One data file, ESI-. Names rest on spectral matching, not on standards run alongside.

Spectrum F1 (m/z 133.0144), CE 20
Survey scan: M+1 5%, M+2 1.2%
moz = 133.014, i = 257, ann = C4H5O5- precursor
moz = 115.003, i = 999, ann = C4H3O4- (H2O lost)
moz = 96.969, i = 670
moz = 89.024, i = 131, ann = C3H5O3- (CO2 lost)
moz = 78.959, i = 114
moz = 72.993, i = 176, ann = C2HO3- (C2H4O2 lost)
moz = 71.014, i = 847, ann = C3H3O2- (CH2O3 lost)
moz = 43.019, i = 133, ann = C2H3O- (C2H2O4 lost)
The ion is C4H5O5-. (p = 1.00). tR 1.5 min.

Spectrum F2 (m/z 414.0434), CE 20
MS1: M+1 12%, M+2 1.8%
moz = 368.037, i = 170, ann = C10H12N5NaO7P- (CH2O2 lost)
moz = 346.055, i = 999, ann = C10H13N5O7P- (CHNaO2 lost)
moz = 211.001, i = 70
moz = 134.047, i = 90
moz = 78.959, i = 132, ann = O3P-
The ion is C11H14N5NaO9P-. Another ion of the same compound would help confirm this. (p = 0.98). tR 1.6 min.

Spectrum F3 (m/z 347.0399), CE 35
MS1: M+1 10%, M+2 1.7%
moz = 150.980, i = 47, ann = C3H4O5P-
moz = 135.031, i = 146, ann = C5H3N4O- (piece *n1cnc2c(=O)[nH]cnc21)
moz = 96.969, i = 438, ann = H2O4P- dihydrogen phosphate
moz = 78.959, i = 999, ann = O3P- metaphosphate
C10H13N4O8P, seen as [M-H]-. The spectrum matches Inosine-5'-monophosphate, O=c1[nH]cnc2c1ncn2C1OC(COP(=O)(O)O)C(O)C1O (MSI level 2). No standard was run, so an isomer is possible. tR 1.7 min.

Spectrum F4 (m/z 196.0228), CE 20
moz = 160.842, i = 249
moz = 128.035, i = 999, ann = C5H6NO3- (CHNaO2 lost)
moz = 114.024, i = 55
The ion is C6H7NNaO5-. Another ion of the same compound would help confirm this. (p = 0.98). tR 2.0 min.

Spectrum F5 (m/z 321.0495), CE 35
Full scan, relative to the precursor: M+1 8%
moz = 195.006, i = 211, ann = C5H8O6P- (piece *C1CC(O)C(COP(=O)(O)O)O1)
moz = 176.995, i = 127, ann = C5H6O5P-
moz = 146.961, i = 67
moz = 145.930, i = 131
moz = 125.035, i = 608, ann = C5H5N2O2- (piece *n1cc(C)c(=O)[nH]c1=O)
moz = 101.941, i = 208
moz = 96.969, i = 298, ann = H2O4P- dihydrogen phosphate
moz = 78.959, i = 999, ann = O3P- metaphosphate
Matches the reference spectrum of Thymidine 5'-monophosphate. Formula C10H15N2O8P, ion [M-H]-, structure Cc1cn(C2CC(O)C(COP(=O)(O)O)O2)c(=O)[nH]c1=O. Isomers are not excluded. tR 2.7 min.

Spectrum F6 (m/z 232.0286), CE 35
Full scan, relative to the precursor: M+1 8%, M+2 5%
moz = 124.040, i = 999, ann = C6H6NO2-
moz = 106.980, i = 254, ann = C2H3O3S-
moz = 94.029, i = 277, ann = C5H4NO-
moz = 80.965, i = 62, ann = HO3S-
The ion is C8H10NO5S-. (p = 1.00). tR 8.8 min.

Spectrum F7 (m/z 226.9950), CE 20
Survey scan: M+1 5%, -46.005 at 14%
moz = 225.256, i = 69
moz = 193.044, i = 92
moz = 186.933, i = 81
moz = 183.102, i = 92
moz = 162.998, i = 764, ann = C4HF6- (CHFO2 lost)
moz = 158.978, i = 286
moz = 142.992, i = 999, ann = C4F5- (CH2F2O2 lost)
moz = 137.899, i = 194
moz = 130.983, i = 195
moz = 112.985, i = 93, ann = C2F3O2-
moz = 97.066, i = 156
moz = 93.909, i = 161
moz = 92.995, i = 146, ann = C3F3-
moz = 91.912, i = 116
moz = 87.009, i = 138
moz = 85.910, i = 72
moz = 62.989, i = 90, ann = CFO2-
moz = 59.014, i = 130
moz = 57.034, i = 137
moz = 42.026, i = 65
The ion is C5H2F7O2-. (p = 0.99). tR 10.6 min.

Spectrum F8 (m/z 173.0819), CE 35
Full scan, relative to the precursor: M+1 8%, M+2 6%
moz = 129.092, i = 74, ann = C7H13O2- (CO2 lost)
moz = 128.878, i = 55
moz = 116.947, i = 119
moz = 111.081, i = 999, ann = C7H11O- (CH2O3 lost)
moz = 109.066, i = 123, ann = C7H9O- (CH2O2 + H2O lost)
moz = 104.995, i = 43
moz = 100.952, i = 42
moz = 85.946, i = 57
moz = 83.050, i = 465, ann = C5H7O- (C3H6O3 lost)
moz = 57.034, i = 316, ann = C3H5O-
moz = 44.998, i = 47, ann = CHO2-
Likely formula C8H14O4 ([M-H]-, ion C8H13O4-). (p = 1.00). tR 10.6 min.
Structure candidates for C8H14O4 [M-H]-, most likely first: Suberic acid, O=C(O)CCCCCCC(=O)O, p=0.30 | 2-Ethyladipic acid, CCC(CCCC(=O)O)C(=O)O, p=0.04 | none of these, p=0.66

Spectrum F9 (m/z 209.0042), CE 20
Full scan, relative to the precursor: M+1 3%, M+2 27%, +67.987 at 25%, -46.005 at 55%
moz = 145.008, i = 999, ann = C4H2F5- (CHFO2 lost)
moz = 142.992, i = 117, ann = C4F5- (CH3FO2 lost)
moz = 125.002, i = 625, ann = C4HF4- (CH2F2O2 lost)
moz = 121.029, i = 176
moz = 119.931, i = 207
moz = 110.980, i = 95
moz = 104.995, i = 126, ann = C4F3-
moz = 101.940, i = 157
moz = 92.995, i = 803, ann = C3F3-
moz = 70.046, i = 105
moz = 60.969, i = 93
moz = 46.050, i = 99
The ion is C5H3F6O2-. (p = 0.99). tR 10.8 min.

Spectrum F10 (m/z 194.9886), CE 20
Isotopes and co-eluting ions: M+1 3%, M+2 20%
moz = 130.992, i = 999, ann = C3F5- (CHFO2 lost)
moz = 114.027, i = 61
moz = 113.021, i = 79
moz = 112.015, i = 59
moz = 104.929, i = 274
Likely formula C4H2F6O2 ([M-H]-, ion C4HF6O2-). (p = 0.90). tR 10.8 min.
Structure candidates for C4H2F6O2 [M-H]-, most likely first: 3,3,3-trifluoro-2-(trifluoromethyl)propanoic acid, O=C(O)C(C(F)(F)F)C(F)(F)F, p=0.40 | 2,2,3,3,4,4-hexafluorobutanoic acid, O=C(O)C(F)(F)C(F)(F)C(F)F, p=0.03 | none of these, p=0.57

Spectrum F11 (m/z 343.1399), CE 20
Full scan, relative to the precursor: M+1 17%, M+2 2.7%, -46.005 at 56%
moz = 297.134, i = 294, ann = C15H21O6- (CH2O2 lost)
moz = 257.063, i = 131
moz = 252.795, i = 48
moz = 229.874, i = 53
moz = 208.839, i = 45
moz = 206.897, i = 85
moz = 171.027, i = 398
moz = 163.061, i = 705, ann = C6H11O5-
moz = 136.145, i = 55
moz = 112.985, i = 134
moz = 108.021, i = 41
moz = 103.040, i = 999, ann = C4H7O3-
moz = 101.024, i = 89, ann = C4H5O3-
moz = 87.008, i = 71, ann = C3H3O3-
moz = 85.029, i = 84, ann = C4H5O2-
moz = 73.029, i = 71, ann = C3H5O2-
moz = 71.939, i = 48
moz = 59.013, i = 146, ann = C2H3O2-
The ion is C16H23O8-. (p = 0.98). tR 11.1 min.

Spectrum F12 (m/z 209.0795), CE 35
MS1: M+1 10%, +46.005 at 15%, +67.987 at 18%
moz = 209.079, i = 87, ann = C9H14NaO4- precursor
moz = 194.141, i = 41
moz = 181.084, i = 286, ann = C8H14NaO3- (CO lost)
moz = 145.008, i = 94
moz = 141.092, i = 999, ann = C8H13O2- (CHNaO2 lost)
moz = 140.996, i = 48
moz = 125.001, i = 284
moz = 121.009, i = 42
moz = 120.990, i = 54, ann = C4H2NaO3- (C5H12O lost)
moz = 120.939, i = 67
moz = 119.931, i = 62
moz = 104.995, i = 433, ann = C4H2NaO2-
moz = 92.995, i = 636, ann = C3H2NaO2-
moz = 76.949, i = 89
moz = 75.941, i = 152
moz = 68.995, i = 84, ann = CH2NaO2-
The ion is C9H14NaO4-. Another ion of the same compound would help confirm this. (p = 0.98). tR 11.2 min.

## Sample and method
Source: Homo sapiens
Instrument: Thermo Orbitrap Fusion Lumos Tribrid
Preparation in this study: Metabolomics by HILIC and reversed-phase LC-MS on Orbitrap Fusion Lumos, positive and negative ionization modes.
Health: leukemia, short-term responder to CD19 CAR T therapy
Method: reversed-phase negative mode
Material: CAR-T cells
Treatment: untreated control
Run details: outcome: Short term responders
Title: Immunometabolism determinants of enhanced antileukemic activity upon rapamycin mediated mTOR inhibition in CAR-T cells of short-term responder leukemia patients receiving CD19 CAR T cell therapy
